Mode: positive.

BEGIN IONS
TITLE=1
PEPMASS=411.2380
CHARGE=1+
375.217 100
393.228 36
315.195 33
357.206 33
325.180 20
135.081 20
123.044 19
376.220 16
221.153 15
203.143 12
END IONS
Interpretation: Composition C22H35O7+; not identified further. Retention time: 195 s.
Peak formulas, by exact mass: 123.044: C7H7O2+ | 135.081: C9H11O+ | 203.143: C14H19O+ | 221.153: C14H21O2+ | 315.195: C20H27O3+ loss of C2H8O4 | 325.180: C21H25O3+ loss of CH10O4 | 357.206: C22H29O4+ loss of 3 H2O | 375.217: C22H31O5+ loss of 2 H2O | 393.228: C22H33O6+ loss of H2O

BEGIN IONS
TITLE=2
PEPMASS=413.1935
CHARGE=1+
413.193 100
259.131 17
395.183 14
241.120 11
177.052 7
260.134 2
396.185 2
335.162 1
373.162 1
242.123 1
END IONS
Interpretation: Likely formula C22H30O6 ([M+Na]+, ion C22H30NaO6+). Retention time: 252 s.
Peak formulas, by exact mass: 177.052: C8H10NaO3+ | 241.120: C14H18NaO2+ | 259.131: C14H20NaO3+ | 335.162: C20H24NaO3+ loss of C2H6O3 | 373.162: C19H26NaO6+ loss of C3H4 | 395.183: C22H28NaO5+ loss of H2O | 413.193: C22H30NaO6+ (precursor)

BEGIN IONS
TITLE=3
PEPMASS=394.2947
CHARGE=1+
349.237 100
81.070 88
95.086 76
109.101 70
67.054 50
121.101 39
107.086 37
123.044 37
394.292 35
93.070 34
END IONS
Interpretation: Tentative composition C23H40NO4+. Retention time: 333 s.
Peak formulas, by exact mass: 67.054: C5H7+ | 81.070: C6H9+ | 93.070: C7H9+ | 95.086: C7H11+ | 107.086: C8H11+ | 109.101: C8H13+ | 123.044: C7H7O2+ | 349.237: C21H33O4+ loss of C2H7N | 394.292: C23H40NO4+ (precursor)

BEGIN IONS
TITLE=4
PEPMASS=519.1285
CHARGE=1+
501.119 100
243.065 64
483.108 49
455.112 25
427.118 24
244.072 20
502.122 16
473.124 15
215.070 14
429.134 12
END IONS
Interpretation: Composition C28H23O10+; not identified further. Possibly formed in the source. Retention time: 306 s.
Peak formulas, by exact mass: 215.070: C13H11O3+ | 243.065: C14H11O4+ | 244.072: C14H12O4+• | 427.118: C26H19O6+ loss of C2H4O4 | 429.134: C26H21O6+ loss of C2H2O4 | 455.112: C27H19O7+ loss of CH2O2 + H2O | 473.124: C27H21O8+ loss of CH2O2 | 483.108: C28H19O8+ loss of 2 H2O | 501.119: C28H21O9+ loss of H2O

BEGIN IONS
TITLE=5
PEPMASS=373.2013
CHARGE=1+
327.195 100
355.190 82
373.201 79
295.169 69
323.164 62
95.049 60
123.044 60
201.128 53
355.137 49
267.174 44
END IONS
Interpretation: Composition C22H29O5+; not identified further. Retention time: 272 s.
Peak formulas, by exact mass: 95.049: C6H7O+ | 123.044: C7H7O2+ | 201.128: C14H17O+ | 267.174: C19H23O+ | 295.169: C20H23O2+ loss of C2H6O3 | 323.164: C21H23O3+ loss of CH6O2 | 327.195: C21H27O3+ loss of CH2O2 | 355.190: C22H27O4+ loss of H2O | 373.201: C22H29O5+ (precursor)

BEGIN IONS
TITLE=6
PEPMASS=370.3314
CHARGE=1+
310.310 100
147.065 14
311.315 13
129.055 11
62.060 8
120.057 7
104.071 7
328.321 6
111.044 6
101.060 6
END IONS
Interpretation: Likely formula C22H43NO3 ([M+H]+, ion C22H44NO3+). Retention time: 525 s.
Candidates for C22H43NO3 [M+H]+, with the chance of each: 2-(octadecanoylamino)ethyl acetate, CCCCCCCCCCCCCCCCCC(=O)NCCOC(C)=O 21% | none of these 79%
Peak formulas, by exact mass: 62.060: C2H8NO+ | 101.060: C5H9O2+ | 104.071: C4H10NO2+ | 111.044: C6H7O2+ | 129.055: C6H9O3+ | 310.310: C20H40NO+ loss of C2H4O2 | 328.321: C20H42NO2+ loss of C2H2O

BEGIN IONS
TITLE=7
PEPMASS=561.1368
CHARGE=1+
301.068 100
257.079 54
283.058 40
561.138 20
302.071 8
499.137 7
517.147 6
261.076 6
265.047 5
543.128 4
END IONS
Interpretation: Composition C28H26NaO11+; not identified further. Another ion of the same compound would help confirm this. Retention time: 210 s.
Peak formulas, by exact mass: 257.079: C13H14NaO4+ | 261.076: C14H13O5+ | 265.047: C14H10NaO4+ | 283.058: C14H12NaO5+ | 301.068: C14H14NaO6+ | 499.137: C27H24NaO8+ loss of CH2O3 | 517.147: C27H26NaO9+ loss of CO2 | 543.128: C28H24NaO10+ loss of H2O | 561.138: C28H26NaO11+ (precursor)

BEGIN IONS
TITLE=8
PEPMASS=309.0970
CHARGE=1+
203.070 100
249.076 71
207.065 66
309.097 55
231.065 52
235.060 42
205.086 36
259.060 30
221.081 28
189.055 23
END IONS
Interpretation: Composition C15H17O7+; not identified further. Retention time: 238 s.
Peak formulas, by exact mass: 189.055: C11H9O3+ | 203.070: C12H11O3+ | 205.086: C12H13O3+ | 207.065: C11H11O4+ | 221.081: C12H13O4+ loss of C3H4O3 | 231.065: C13H11O4+ loss of C2H6O3 | 235.060: C12H11O5+ loss of C3H6O2 | 249.076: C13H13O5+ loss of C2H4O2 | 259.060: C14H11O5+ loss of CH6O2 | 309.097: C15H17O7+ (precursor)

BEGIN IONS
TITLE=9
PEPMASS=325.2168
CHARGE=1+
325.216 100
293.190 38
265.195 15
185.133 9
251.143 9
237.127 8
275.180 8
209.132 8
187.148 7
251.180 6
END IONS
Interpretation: Tentative composition C22H29O2+. Retention time: 342 s.
Peak formulas, by exact mass: 185.133: C14H17+ | 187.148: C14H19+ | 209.132: C16H17+ | 237.127: C17H17O+ loss of C5H12O | 251.143: C18H19O+ loss of C4H10O | 251.180: C19H23+ loss of C3H6O2 | 265.195: C20H25+ loss of C2H4O2 | 275.180: C21H23+ loss of CH6O2 | 293.190: C21H25O+ loss of CH4O | 325.216: C22H29O2+ (precursor)

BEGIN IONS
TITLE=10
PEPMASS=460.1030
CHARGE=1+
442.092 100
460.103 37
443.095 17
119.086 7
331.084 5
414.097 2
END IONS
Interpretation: Tentative composition C25H18NO8+. Retention time: 362 s.
Candidates for C25H17NO8 [M+H]+, with the chance of each: COc1cc2oc3c(O)c4c(c(O)c3c(=O)c2cc1O)-c1c(cc2cc[nH]c(=O)c2c1O)CC4 (in silico) 10% | none of these 90%
Peak formulas, by exact mass: 442.092: C25H16NO7+ loss of H2O | 460.103: C25H18NO8+ (precursor)

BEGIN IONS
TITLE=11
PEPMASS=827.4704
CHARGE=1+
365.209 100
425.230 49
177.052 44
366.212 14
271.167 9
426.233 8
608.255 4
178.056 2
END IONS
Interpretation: Composition C48H68NaO10+; not identified further. Retention time: 398 s.
Peak formulas, by exact mass: 177.052: C8H10NaO3+ | 271.167: C16H24NaO2+ | 365.209: C22H30NaO3+ | 425.230: C24H34NaO5+

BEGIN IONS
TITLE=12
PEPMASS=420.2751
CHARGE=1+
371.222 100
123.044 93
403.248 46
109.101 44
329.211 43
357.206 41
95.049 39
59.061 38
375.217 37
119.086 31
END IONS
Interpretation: Tentative composition C24H38NO5+. Retention time: 337 s.
Peak formulas, by exact mass: 95.049: C6H7O+ | 109.101: C8H13+ | 119.086: C9H11+ | 123.044: C7H7O2+ | 329.211: C21H29O3+ loss of C3H9NO2 | 357.206: C22H29O4+ loss of C2H9NO | 371.222: C23H31O4+ loss of CH7NO | 375.217: C22H31O5+ loss of C2H7N | 403.248: C24H35O5+ loss of NH3

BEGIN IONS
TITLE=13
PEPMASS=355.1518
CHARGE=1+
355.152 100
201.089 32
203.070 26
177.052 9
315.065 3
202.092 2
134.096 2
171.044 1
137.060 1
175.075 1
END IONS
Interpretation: Likely formula C19H24O5 ([M+Na]+, ion C19H24NaO5+). Retention time: 263 s.
Peak formulas, by exact mass: 171.044: C11H7O2+ | 177.052: C8H10NaO3+ | 201.089: C11H14NaO2+ | 203.070: C12H11O3+ | 355.152: C19H24NaO5+ (precursor)

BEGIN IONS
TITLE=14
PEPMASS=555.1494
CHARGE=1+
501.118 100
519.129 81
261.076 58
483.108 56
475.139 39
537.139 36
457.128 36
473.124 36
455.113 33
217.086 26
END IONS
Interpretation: Likely formula C28H26O12 ([M+H]+, ion C28H27O12+). Retention time: 211 s.
Peak formulas, by exact mass: 217.086: C13H13O3+ | 261.076: C14H13O5+ | 455.113: C27H19O7+ | 457.128: C27H21O7+ loss of CH6O5 | 473.124: C27H21O8+ loss of CH6O4 | 475.139: C27H23O8+ loss of CH4O4 | 483.108: C28H19O8+ loss of H8O4 | 501.118: C28H21O9+ loss of 3 H2O | 519.129: C28H23O10+ loss of 2 H2O | 537.139: C28H25O11+ loss of H2O

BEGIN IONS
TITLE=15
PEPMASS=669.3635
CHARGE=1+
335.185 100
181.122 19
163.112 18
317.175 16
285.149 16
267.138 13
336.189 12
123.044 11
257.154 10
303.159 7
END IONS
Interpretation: Composition C38H53O10+; not identified further. Retention time: 281 s.
Peak formulas, by exact mass: 123.044: C7H7O2+ | 163.112: C11H15O+ | 181.122: C11H17O2+ | 257.154: C17H21O2+ | 267.138: C18H19O2+ | 285.149: C18H21O3+ | 303.159: C18H23O4+ | 317.175: C19H25O4+ | 335.185: C19H27O5+

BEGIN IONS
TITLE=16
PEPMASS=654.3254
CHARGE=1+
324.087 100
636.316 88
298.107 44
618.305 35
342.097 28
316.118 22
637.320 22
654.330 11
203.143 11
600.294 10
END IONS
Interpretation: Likely formula C36H47NO10 ([M+H]+, ion C36H48NO10+). Retention time: 330 s.
Peak formulas, by exact mass: 203.143: C14H19O+ | 298.107: C17H16NO4+ | 316.118: C17H18NO5+ | 324.087: C18H14NO5+ | 342.097: C18H16NO6+ | 600.294: C36H42NO7+ loss of 3 H2O | 618.305: C36H44NO8+ loss of 2 H2O | 636.316: C36H46NO9+ loss of H2O | 654.330: C36H48NO10+ (precursor)

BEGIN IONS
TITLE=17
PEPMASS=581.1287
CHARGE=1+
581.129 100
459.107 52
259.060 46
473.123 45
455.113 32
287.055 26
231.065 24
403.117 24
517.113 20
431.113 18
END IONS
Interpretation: Likely formula C29H24O13 ([M+H]+, ion C29H25O13+). Retention time: 262 s.
Peak formulas, by exact mass: 231.065: C13H11O4+ | 259.060: C14H11O5+ | 287.055: C15H11O6+ | 403.117: C24H19O6+ | 431.113: C25H19O7+ | 455.113: C27H19O7+ | 459.107: C26H19O8+ | 473.123: C27H21O8+ | 517.113: C28H21O10+ loss of CH2O2 + H2O | 581.129: C29H25O13+ (precursor)

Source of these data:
Sample origin: Alternaria
Mass spectrometer: Q Exactive
Method: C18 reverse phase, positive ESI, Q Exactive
Time: 3 weeks
Material: fungal culture extract
Extract: ethyl acetate
Title: Chemical and Genetic Fungal Diversity
Keywords: LCMS, ALTERNARIA
MassIVE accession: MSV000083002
